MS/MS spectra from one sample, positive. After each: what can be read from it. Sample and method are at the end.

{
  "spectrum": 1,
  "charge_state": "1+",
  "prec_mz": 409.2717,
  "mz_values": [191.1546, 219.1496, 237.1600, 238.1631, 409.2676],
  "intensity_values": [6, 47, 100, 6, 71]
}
No confident match or formula. Elutes at 3.9 min.

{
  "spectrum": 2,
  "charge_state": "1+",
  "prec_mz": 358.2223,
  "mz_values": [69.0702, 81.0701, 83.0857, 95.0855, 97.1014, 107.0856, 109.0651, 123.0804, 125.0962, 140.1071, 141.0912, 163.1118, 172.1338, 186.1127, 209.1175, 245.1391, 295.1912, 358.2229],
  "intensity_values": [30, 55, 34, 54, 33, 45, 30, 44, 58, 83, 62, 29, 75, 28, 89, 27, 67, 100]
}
Best ion formula, uncertain: C18H32NO6+. Elutes at 3.9 min.
Annotated peaks: 69.0702 C5H9+; 81.0701 C6H9+; 83.0857 C6H11+; 95.0855 C7H11+; 97.1014 C7H13+; 107.0856 C8H11+; 109.0651 C7H9O+; 140.1071 C8H14NO+; 141.0912 C8H13O2+; 163.1118 C11H15O+; 172.1338 C9H18NO2+; 186.1127 C9H16NO3+; 209.1175 C12H17O3+; 245.1391 C12H21O5+; 295.1912 C17H27O4+; 358.2229 precursor

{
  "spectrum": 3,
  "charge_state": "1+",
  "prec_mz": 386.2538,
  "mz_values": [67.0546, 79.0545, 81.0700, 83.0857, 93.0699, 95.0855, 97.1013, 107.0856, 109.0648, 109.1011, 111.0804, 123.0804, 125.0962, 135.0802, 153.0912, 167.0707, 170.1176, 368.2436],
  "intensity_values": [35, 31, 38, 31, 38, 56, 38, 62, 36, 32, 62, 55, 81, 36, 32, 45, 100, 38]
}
Composition C20H36NO6+; not identified further. Elutes at 4.0 min.
Annotated peaks: 67.0546 C5H7+; 79.0545 C6H7+; 81.0700 C6H9+; 83.0857 C6H11+; 93.0699 C7H9+; 95.0855 C7H11+; 97.1013 C7H13+; 107.0856 C8H11+; 109.0648 C7H9O+; 109.1011 C8H13+; 111.0804 C7H11O+; 135.0802 C9H11O+; 153.0912 C9H13O2+; 167.0707 C9H11O3+; 170.1176 C9H16NO2+; 368.2436 C20H34NO5+

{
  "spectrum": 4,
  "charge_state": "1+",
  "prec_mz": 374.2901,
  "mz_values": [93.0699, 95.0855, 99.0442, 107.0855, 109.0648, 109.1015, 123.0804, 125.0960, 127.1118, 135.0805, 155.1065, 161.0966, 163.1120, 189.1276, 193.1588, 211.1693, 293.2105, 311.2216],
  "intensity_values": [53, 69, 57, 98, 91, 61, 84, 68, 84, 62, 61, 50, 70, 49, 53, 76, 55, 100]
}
Formula only (level 4): ion C20H40NO5+; adduct uncertain. Elutes at 4.0 min.
Annotated peaks: 93.0699 C7H9+; 95.0855 C7H11+; 99.0442 C5H7O2+; 107.0855 C8H11+; 109.0648 C7H9O+; 109.1015 C8H13+; 127.1118 C8H15O+; 135.0805 C9H11O+; 155.1065 C9H15O2+; 161.0966 C11H13O+; 163.1120 C11H15O+; 189.1276 C13H17O+; 193.1588 C13H21O+; 211.1693 C13H23O2+; 293.2105 C18H29O3+; 311.2216 C18H31O4+

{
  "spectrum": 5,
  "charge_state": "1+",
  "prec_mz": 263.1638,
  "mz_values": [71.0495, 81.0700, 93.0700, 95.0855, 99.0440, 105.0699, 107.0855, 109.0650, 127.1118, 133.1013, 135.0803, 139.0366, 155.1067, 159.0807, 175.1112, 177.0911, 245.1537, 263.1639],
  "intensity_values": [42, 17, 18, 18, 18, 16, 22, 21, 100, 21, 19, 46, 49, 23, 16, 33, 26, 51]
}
Composition C16H23O3+; not identified further. Elutes at 4.0 min.
Annotated peaks: 71.0495 C4H7O+; 81.0700 C6H9+; 93.0700 C7H9+; 95.0855 C7H11+; 99.0440 C5H7O2+; 105.0699 C8H9+; 107.0855 C8H11+; 109.0650 C7H9O+; 127.1118 C8H15O+; 133.1013 C10H13+; 135.0803 C9H11O+; 155.1067 C9H15O2+; 159.0807 C11H11O+; 175.1112 C12H15O+; 177.0911 C11H13O2+; 245.1537 C16H21O2+; 263.1639 precursor

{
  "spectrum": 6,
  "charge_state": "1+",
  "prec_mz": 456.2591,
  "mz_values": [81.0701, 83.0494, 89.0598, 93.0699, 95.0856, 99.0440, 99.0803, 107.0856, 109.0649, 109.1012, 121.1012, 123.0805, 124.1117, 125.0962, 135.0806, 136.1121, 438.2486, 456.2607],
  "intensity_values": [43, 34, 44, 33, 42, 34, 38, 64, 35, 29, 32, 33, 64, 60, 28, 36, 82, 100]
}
Best ion formula, uncertain: C23H38NO8+. Elutes at 4.0 min.
Annotated peaks: 81.0701 C6H9+; 83.0494 C5H7O+; 89.0598 C4H9O2+; 93.0699 C7H9+; 95.0856 C7H11+; 99.0440 C5H7O2+; 99.0803 C6H11O+; 107.0856 C8H11+; 109.0649 C7H9O+; 109.1012 C8H13+; 121.1012 C9H13+; 124.1117 C8H14N+; 135.0806 C9H11O+; 136.1121 C9H14N+; 438.2486 C23H36NO7+; 456.2607 precursor

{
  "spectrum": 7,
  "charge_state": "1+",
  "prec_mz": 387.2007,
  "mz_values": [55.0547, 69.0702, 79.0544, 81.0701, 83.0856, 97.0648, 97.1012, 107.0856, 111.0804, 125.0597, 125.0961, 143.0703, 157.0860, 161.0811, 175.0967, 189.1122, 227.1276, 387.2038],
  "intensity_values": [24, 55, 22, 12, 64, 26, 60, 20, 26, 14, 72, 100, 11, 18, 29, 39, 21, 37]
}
Composition C19H31O8+; not identified further. Elutes at 4.1 min.
Annotated peaks: 55.0547 C4H7+; 69.0702 C5H9+; 79.0544 C6H7+; 81.0701 C6H9+; 83.0856 C6H11+; 97.0648 C6H9O+; 97.1012 C7H13+; 107.0856 C8H11+; 111.0804 C7H11O+; 125.0597 C7H9O2+; 143.0703 C7H11O3+; 157.0860 C8H13O3+; 161.0811 C7H13O4+; 175.0967 C8H15O4+; 189.1122 C9H17O4+; 227.1276 C12H19O4+; 387.2038 precursor

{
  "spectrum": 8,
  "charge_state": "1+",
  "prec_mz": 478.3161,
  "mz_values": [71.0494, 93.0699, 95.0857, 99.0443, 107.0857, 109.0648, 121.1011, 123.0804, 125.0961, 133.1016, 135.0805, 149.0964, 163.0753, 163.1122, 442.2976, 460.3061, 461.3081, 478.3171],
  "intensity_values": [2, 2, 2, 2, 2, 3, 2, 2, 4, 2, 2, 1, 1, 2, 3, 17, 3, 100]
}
Best ion formula, uncertain: C27H44NO6+. Elutes at 4.1 min.
Annotated peaks: 71.0494 C4H7O+; 93.0699 C7H9+; 95.0857 C7H11+; 99.0443 C5H7O2+; 107.0857 C8H11+; 109.0648 C7H9O+; 121.1011 C9H13+; 133.1016 C10H13+; 135.0805 C9H11O+; 149.0964 C10H13O+; 163.0753 C10H11O2+; 163.1122 C11H15O+; 460.3061 C27H42NO5+; 478.3171 precursor

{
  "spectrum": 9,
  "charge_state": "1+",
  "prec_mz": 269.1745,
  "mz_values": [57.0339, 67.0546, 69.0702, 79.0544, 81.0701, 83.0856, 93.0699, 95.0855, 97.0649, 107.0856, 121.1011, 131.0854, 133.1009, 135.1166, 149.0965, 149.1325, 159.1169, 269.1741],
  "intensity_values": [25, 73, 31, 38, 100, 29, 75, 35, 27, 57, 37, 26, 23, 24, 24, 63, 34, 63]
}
Composition C15H25O4+; not identified further. Elutes at 4.2 min.
Annotated peaks: 57.0339 C3H5O+; 67.0546 C5H7+; 69.0702 C5H9+; 79.0544 C6H7+; 81.0701 C6H9+; 83.0856 C6H11+; 93.0699 C7H9+; 95.0855 C7H11+; 97.0649 C6H9O+; 107.0856 C8H11+; 121.1011 C9H13+; 131.0854 C10H11+; 133.1009 C10H13+; 135.1166 C10H15+; 149.0965 C10H13O+; 149.1325 C11H17+; 159.1169 C12H15+; 269.1741 precursor

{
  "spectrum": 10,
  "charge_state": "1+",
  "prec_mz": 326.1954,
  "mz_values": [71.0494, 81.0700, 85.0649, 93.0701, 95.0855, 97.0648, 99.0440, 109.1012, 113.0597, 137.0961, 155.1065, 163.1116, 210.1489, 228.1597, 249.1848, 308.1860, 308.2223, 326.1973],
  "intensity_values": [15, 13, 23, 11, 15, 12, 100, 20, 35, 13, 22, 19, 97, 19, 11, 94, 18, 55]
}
Best ion formula, uncertain: C17H28NO5+. Elutes at 4.2 min.
Annotated peaks: 71.0494 C4H7O+; 81.0700 C6H9+; 85.0649 C5H9O+; 93.0701 C7H9+; 95.0855 C7H11+; 97.0648 C6H9O+; 99.0440 C5H7O2+; 109.1012 C8H13+; 113.0597 C6H9O2+; 137.0961 C9H13O+; 155.1065 C9H15O2+; 163.1116 C11H15O+; 210.1489 C12H20NO2+; 228.1597 C12H22NO3+; 249.1848 C16H25O2+; 308.1860 C17H26NO4+; 326.1973 precursor

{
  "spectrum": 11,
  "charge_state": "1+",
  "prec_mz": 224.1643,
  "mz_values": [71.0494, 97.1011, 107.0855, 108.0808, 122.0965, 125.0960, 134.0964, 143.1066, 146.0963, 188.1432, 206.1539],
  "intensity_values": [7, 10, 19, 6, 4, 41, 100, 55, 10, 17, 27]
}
Composition C13H22NO2+; not identified further. Elutes at 4.2 min.
Annotated peaks: 71.0494 C4H7O+; 97.1011 C7H13+; 107.0855 C8H11+; 108.0808 C7H10N+; 122.0965 C8H12N+; 134.0964 C9H12N+; 143.1066 C8H15O2+; 146.0963 C10H12N+; 188.1432 C13H18N+; 206.1539 C13H20NO+

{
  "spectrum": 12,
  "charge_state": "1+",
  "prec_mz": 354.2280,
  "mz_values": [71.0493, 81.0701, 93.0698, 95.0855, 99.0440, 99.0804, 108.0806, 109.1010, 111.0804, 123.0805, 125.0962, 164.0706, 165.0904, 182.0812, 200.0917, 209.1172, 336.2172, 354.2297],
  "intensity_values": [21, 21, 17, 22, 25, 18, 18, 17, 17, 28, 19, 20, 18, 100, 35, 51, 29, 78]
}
Composition C19H32NO5+; not identified further. Elutes at 4.3 min.
Annotated peaks: 71.0493 C4H7O+; 81.0701 C6H9+; 93.0698 C7H9+; 95.0855 C7H11+; 99.0440 C5H7O2+; 99.0804 C6H11O+; 108.0806 C7H10N+; 109.1010 C8H13+; 111.0804 C7H11O+; 164.0706 C9H10NO2+; 165.0904 C10H13O2+; 182.0812 C9H12NO3+; 200.0917 C9H14NO4+; 209.1172 C12H17O3+; 336.2172 C19H30NO4+; 354.2297 precursor

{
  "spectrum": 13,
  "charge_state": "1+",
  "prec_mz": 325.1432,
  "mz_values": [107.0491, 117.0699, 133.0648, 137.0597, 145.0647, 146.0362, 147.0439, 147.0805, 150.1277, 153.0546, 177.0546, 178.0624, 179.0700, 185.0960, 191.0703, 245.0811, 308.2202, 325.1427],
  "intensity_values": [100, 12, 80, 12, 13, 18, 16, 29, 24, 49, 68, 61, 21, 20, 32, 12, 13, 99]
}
Composition C20H21O4+; not identified further. Elutes at 4.3 min.
Annotated peaks: 107.0491 C7H7O+; 117.0699 C9H9+; 133.0648 C9H9O+; 137.0597 C8H9O2+; 145.0647 C10H9O+; 146.0362 C9H6O2+•; 147.0439 C9H7O2+; 147.0805 C10H11O+; 153.0546 C8H9O3+; 177.0546 C10H9O3+; 178.0624 C10H10O3+•; 179.0700 C10H11O3+; 185.0960 C13H13O+; 191.0703 C11H11O3+; 245.0811 C14H13O4+; 325.1427 precursor

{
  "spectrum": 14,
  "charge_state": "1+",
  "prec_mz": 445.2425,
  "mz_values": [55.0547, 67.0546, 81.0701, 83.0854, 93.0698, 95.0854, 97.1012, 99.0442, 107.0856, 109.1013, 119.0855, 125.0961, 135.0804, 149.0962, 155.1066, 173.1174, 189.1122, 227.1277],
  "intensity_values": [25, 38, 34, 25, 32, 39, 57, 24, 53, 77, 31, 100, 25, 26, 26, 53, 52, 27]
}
Best ion formula, uncertain: C22H37O9+. Elutes at 4.3 min.
Annotated peaks: 55.0547 C4H7+; 67.0546 C5H7+; 81.0701 C6H9+; 83.0854 C6H11+; 93.0698 C7H9+; 95.0854 C7H11+; 97.1012 C7H13+; 99.0442 C5H7O2+; 107.0856 C8H11+; 109.1013 C8H13+; 119.0855 C9H11+; 135.0804 C9H11O+; 149.0962 C10H13O+; 155.1066 C9H15O2+; 173.1174 C9H17O3+; 189.1122 C9H17O4+; 227.1277 C12H19O4+

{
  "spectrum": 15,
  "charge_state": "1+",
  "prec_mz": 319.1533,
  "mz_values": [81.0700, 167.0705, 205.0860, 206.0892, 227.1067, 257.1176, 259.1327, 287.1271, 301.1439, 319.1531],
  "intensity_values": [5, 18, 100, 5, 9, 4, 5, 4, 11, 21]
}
Composition C18H23O5+; not identified further. Elutes at 4.4 min.
Annotated peaks: 81.0700 C6H9+; 167.0705 C9H11O3+; 205.0860 C12H13O3+; 227.1067 C15H15O2+; 257.1176 C16H17O3+; 259.1327 C16H19O3+; 287.1271 C17H19O4+; 301.1439 C18H21O4+; 319.1531 precursor

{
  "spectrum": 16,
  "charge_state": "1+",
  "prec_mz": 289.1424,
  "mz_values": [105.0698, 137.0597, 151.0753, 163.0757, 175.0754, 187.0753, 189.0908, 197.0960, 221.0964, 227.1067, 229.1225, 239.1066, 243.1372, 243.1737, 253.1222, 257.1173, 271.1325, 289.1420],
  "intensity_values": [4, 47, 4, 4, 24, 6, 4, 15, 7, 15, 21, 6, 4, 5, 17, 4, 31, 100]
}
Best ion formula, uncertain: C17H21O4+. Elutes at 4.5 min.
Annotated peaks: 105.0698 C8H9+; 137.0597 C8H9O2+; 151.0753 C9H11O2+; 163.0757 C10H11O2+; 175.0754 C11H11O2+; 187.0753 C12H11O2+; 189.0908 C12H13O2+; 197.0960 C14H13O+; 221.0964 C16H13O+; 227.1067 C15H15O2+; 229.1225 C15H17O2+; 239.1066 C16H15O2+; 243.1372 C16H19O2+; 253.1222 C17H17O2+; 257.1173 C16H17O3+; 271.1325 C17H19O3+; 289.1420 precursor

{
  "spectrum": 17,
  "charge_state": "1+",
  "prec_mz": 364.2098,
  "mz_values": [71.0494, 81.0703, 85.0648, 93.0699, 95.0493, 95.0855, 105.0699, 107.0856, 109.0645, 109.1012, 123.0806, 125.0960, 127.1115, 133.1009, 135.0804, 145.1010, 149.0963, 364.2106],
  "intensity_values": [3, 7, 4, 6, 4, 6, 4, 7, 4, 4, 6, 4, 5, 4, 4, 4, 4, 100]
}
Composition C18H31NNaO5+; not identified further. This ion alone may not settle the call. Elutes at 4.5 min.
Annotated peaks: 71.0494 C4H7O+; 81.0703 C6H9+; 85.0648 C5H9O+; 93.0699 C7H9+; 95.0493 C6H7O+; 95.0855 C7H11+; 105.0699 C8H9+; 107.0856 C8H11+; 109.0645 C7H9O+; 109.1012 C8H13+; 127.1115 C8H15O+; 133.1009 C10H13+; 135.0804 C9H11O+; 145.1010 C11H13+; 149.0963 C10H13O+; 364.2106 precursor

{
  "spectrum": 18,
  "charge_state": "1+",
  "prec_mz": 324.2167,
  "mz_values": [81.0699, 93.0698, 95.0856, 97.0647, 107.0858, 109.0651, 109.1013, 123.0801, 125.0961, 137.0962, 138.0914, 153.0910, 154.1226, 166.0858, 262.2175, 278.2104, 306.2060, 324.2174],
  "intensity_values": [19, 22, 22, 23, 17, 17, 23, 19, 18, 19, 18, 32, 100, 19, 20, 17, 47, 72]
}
Composition C18H30NO4+; not identified further. Elutes at 4.5 min.
Annotated peaks: 81.0699 C6H9+; 93.0698 C7H9+; 95.0856 C7H11+; 97.0647 C6H9O+; 107.0858 C8H11+; 109.0651 C7H9O+; 109.1013 C8H13+; 137.0962 C9H13O+; 138.0914 C8H12NO+; 153.0910 C9H13O2+; 154.1226 C9H16NO+; 166.0858 C9H12NO2+; 262.2175 C17H28NO+; 306.2060 C18H28NO3+; 324.2174 precursor

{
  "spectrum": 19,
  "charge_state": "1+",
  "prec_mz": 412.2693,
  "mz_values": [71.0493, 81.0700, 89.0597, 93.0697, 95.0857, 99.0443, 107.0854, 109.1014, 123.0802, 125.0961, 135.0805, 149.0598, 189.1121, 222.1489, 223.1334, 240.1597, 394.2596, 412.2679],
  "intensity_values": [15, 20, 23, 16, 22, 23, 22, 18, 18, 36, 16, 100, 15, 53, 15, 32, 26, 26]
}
Best ion formula, uncertain: C22H38NO6+. Elutes at 4.5 min.
Annotated peaks: 71.0493 C4H7O+; 81.0700 C6H9+; 93.0697 C7H9+; 95.0857 C7H11+; 99.0443 C5H7O2+; 107.0854 C8H11+; 109.1014 C8H13+; 135.0805 C9H11O+; 149.0598 C9H9O2+; 189.1121 C9H17O4+; 222.1489 C13H20NO2+; 223.1334 C13H19O3+; 240.1597 C13H22NO3+; 394.2596 C22H36NO5+; 412.2679 precursor

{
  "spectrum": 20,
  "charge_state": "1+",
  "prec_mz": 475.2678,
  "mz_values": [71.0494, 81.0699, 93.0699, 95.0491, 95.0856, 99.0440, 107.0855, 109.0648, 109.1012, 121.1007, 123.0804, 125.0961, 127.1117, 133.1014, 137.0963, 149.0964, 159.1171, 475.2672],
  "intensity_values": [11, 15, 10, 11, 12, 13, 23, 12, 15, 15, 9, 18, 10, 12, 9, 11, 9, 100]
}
Formula only (level 4): ion C27H39O7+; adduct uncertain. Elutes at 4.5 min.
Annotated peaks: 71.0494 C4H7O+; 81.0699 C6H9+; 93.0699 C7H9+; 95.0491 C6H7O+; 95.0856 C7H11+; 99.0440 C5H7O2+; 107.0855 C8H11+; 109.0648 C7H9O+; 109.1012 C8H13+; 121.1007 C9H13+; 127.1117 C8H15O+; 133.1014 C10H13+; 137.0963 C9H13O+; 149.0964 C10H13O+; 159.1171 C12H15+; 475.2672 precursor

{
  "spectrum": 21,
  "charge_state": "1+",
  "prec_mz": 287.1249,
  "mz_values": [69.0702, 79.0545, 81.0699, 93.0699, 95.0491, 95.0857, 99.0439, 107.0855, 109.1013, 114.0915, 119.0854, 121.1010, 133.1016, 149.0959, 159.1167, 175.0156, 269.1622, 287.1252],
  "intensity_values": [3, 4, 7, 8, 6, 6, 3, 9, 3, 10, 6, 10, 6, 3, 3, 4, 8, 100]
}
C15H20NaO4+; most likely C15H20O4 as [M+Na]+. No structure assigned. Elutes at 4.5 min.
Annotated peaks: 69.0702 C5H9+; 79.0545 C6H7+; 81.0699 C6H9+; 93.0699 C7H9+; 95.0491 C6H7O+; 95.0857 C7H11+; 99.0439 C5H7O2+; 107.0855 C8H11+; 109.1013 C8H13+; 119.0854 C9H11+; 121.1010 C9H13+; 133.1016 C10H13+; 149.0959 C10H13O+; 159.1167 C12H15+; 287.1252 precursor

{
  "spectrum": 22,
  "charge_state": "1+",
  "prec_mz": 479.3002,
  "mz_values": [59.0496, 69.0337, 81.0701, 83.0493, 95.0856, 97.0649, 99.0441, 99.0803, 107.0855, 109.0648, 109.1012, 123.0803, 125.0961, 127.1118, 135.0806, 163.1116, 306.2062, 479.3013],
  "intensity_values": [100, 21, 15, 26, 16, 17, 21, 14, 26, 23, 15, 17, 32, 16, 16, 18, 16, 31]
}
Composition C27H43O7+; not identified further. Elutes at 4.5 min.
Annotated peaks: 59.0496 C3H7O+; 69.0337 C4H5O+; 81.0701 C6H9+; 83.0493 C5H7O+; 95.0856 C7H11+; 97.0649 C6H9O+; 99.0441 C5H7O2+; 99.0803 C6H11O+; 107.0855 C8H11+; 109.0648 C7H9O+; 109.1012 C8H13+; 127.1118 C8H15O+; 135.0806 C9H11O+; 163.1116 C11H15O+; 479.3013 precursor

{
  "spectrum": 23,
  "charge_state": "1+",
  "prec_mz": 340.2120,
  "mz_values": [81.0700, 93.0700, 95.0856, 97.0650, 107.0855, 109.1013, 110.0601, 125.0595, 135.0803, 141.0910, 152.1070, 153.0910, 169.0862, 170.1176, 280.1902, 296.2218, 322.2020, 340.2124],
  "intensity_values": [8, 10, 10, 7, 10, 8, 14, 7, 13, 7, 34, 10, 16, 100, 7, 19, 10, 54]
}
Best ion formula, uncertain: C18H30NO5+. Elutes at 4.5 min.
Annotated peaks: 81.0700 C6H9+; 93.0700 C7H9+; 95.0856 C7H11+; 97.0650 C6H9O+; 107.0855 C8H11+; 109.1013 C8H13+; 110.0601 C6H8NO+; 125.0595 C7H9O2+; 135.0803 C9H11O+; 141.0910 C8H13O2+; 152.1070 C9H14NO+; 153.0910 C9H13O2+; 169.0862 C9H13O3+; 170.1176 C9H16NO2+; 280.1902 C16H26NO3+; 296.2218 C17H30NO3+; 322.2020 C18H28NO4+; 340.2124 precursor

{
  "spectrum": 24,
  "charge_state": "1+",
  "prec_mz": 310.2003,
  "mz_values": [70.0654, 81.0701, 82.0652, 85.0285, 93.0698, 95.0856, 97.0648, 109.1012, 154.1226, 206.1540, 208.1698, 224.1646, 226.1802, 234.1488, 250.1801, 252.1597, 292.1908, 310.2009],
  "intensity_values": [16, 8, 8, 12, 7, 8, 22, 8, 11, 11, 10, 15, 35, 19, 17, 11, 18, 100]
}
Precursor ion composition C17H28NO4+; no structure assigned. Elutes at 4.6 min.
Annotated peaks: 70.0654 C4H8N+; 81.0701 C6H9+; 82.0652 C5H8N+; 85.0285 C4H5O2+; 93.0698 C7H9+; 95.0856 C7H11+; 97.0648 C6H9O+; 109.1012 C8H13+; 154.1226 C9H16NO+; 206.1540 C13H20NO+; 208.1698 C13H22NO+; 224.1646 C13H22NO2+; 226.1802 C13H24NO2+; 234.1488 C14H20NO2+; 250.1801 C15H24NO2+; 252.1597 C14H22NO3+; 292.1908 C17H26NO3+; 310.2009 precursor

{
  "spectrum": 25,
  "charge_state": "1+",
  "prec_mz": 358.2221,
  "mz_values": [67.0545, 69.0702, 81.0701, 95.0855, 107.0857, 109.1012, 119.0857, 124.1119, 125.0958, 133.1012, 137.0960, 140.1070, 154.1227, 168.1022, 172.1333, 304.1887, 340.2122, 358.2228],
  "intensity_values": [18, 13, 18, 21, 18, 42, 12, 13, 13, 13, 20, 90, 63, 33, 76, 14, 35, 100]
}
Level 4: C18H31NO6 | [M+H]+. Elutes at 4.6 min.
Annotated peaks: 67.0545 C5H7+; 69.0702 C5H9+; 81.0701 C6H9+; 95.0855 C7H11+; 107.0857 C8H11+; 109.1012 C8H13+; 119.0857 C9H11+; 124.1119 C8H14N+; 133.1012 C10H13+; 137.0960 C9H13O+; 140.1070 C8H14NO+; 154.1227 C9H16NO+; 168.1022 C9H14NO2+; 172.1333 C9H18NO2+; 340.2122 C18H30NO5+; 358.2228 precursor

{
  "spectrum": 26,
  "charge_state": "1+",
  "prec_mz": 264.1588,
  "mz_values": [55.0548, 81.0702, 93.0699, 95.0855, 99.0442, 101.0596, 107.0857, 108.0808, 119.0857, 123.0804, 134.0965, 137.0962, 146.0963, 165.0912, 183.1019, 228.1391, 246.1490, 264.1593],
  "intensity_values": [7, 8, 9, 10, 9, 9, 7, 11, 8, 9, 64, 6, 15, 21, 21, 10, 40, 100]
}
Composition C15H22NO3+; not identified further. Elutes at 4.6 min.
Annotated peaks: 55.0548 C4H7+; 81.0702 C6H9+; 93.0699 C7H9+; 95.0855 C7H11+; 99.0442 C5H7O2+; 101.0596 C5H9O2+; 107.0857 C8H11+; 108.0808 C7H10N+; 119.0857 C9H11+; 134.0965 C9H12N+; 137.0962 C9H13O+; 146.0963 C10H12N+; 165.0912 C10H13O2+; 183.1019 C10H15O3+; 228.1391 C15H18NO+; 246.1490 C15H20NO2+; 264.1593 precursor

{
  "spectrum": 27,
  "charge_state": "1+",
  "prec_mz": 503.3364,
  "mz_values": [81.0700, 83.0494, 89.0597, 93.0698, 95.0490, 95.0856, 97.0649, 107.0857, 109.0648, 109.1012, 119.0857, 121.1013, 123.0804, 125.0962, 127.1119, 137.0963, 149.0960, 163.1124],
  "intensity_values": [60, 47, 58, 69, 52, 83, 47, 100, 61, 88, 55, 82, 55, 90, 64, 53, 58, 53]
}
Composition C30H47O6+; not identified further. Elutes at 4.6 min.
Annotated peaks: 81.0700 C6H9+; 83.0494 C5H7O+; 93.0698 C7H9+; 95.0490 C6H7O+; 95.0856 C7H11+; 97.0649 C6H9O+; 107.0857 C8H11+; 109.0648 C7H9O+; 109.1012 C8H13+; 119.0857 C9H11+; 121.1013 C9H13+; 127.1119 C8H15O+; 137.0963 C9H13O+; 149.0960 C10H13O+; 163.1124 C11H15O+

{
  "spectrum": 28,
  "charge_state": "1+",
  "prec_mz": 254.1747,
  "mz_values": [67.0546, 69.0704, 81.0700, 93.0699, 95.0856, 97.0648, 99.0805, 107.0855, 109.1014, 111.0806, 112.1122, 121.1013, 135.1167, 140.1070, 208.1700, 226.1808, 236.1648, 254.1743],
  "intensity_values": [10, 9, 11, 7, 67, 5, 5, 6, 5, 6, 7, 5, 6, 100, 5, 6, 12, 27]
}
C14H24NO3+; most likely C14H23NO3 as [M+H]+. No structure assigned. Elutes at 4.7 min.
Annotated peaks: 67.0546 C5H7+; 69.0704 C5H9+; 81.0700 C6H9+; 93.0699 C7H9+; 95.0856 C7H11+; 97.0648 C6H9O+; 99.0805 C6H11O+; 107.0855 C8H11+; 109.1014 C8H13+; 111.0806 C7H11O+; 112.1122 C7H14N+; 121.1013 C9H13+; 135.1167 C10H15+; 140.1070 C8H14NO+; 208.1700 C13H22NO+; 226.1808 C13H24NO2+; 236.1648 C14H22NO2+; 254.1743 precursor

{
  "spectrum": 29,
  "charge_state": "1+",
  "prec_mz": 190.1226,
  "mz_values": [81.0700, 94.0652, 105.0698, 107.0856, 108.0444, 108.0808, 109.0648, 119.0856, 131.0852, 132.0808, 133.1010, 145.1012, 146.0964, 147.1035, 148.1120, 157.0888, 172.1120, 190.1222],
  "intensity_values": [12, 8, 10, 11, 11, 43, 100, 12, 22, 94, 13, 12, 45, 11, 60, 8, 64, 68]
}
C12H16NO+; most likely C12H15NO as [M+H]+. No structure assigned. Elutes at 4.7 min.
Annotated peaks: 81.0700 C6H9+; 94.0652 C6H8N+; 105.0698 C8H9+; 107.0856 C8H11+; 108.0444 C6H6NO+; 108.0808 C7H10N+; 109.0648 C7H9O+; 119.0856 C9H11+; 131.0852 C10H11+; 132.0808 C9H10N+; 133.1010 C10H13+; 145.1012 C11H13+; 146.0964 C10H12N+; 147.1035 C10H13N+•; 148.1120 C10H14N+; 172.1120 C12H14N+; 190.1222 precursor

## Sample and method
MS platform: Q Exactive
Run type: blank
Method: C18 RP-UHPLC Q Exactive positive
Dataset: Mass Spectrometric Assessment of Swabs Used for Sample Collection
Keywords: Swab, metabolomics, GNPS, feces
Repository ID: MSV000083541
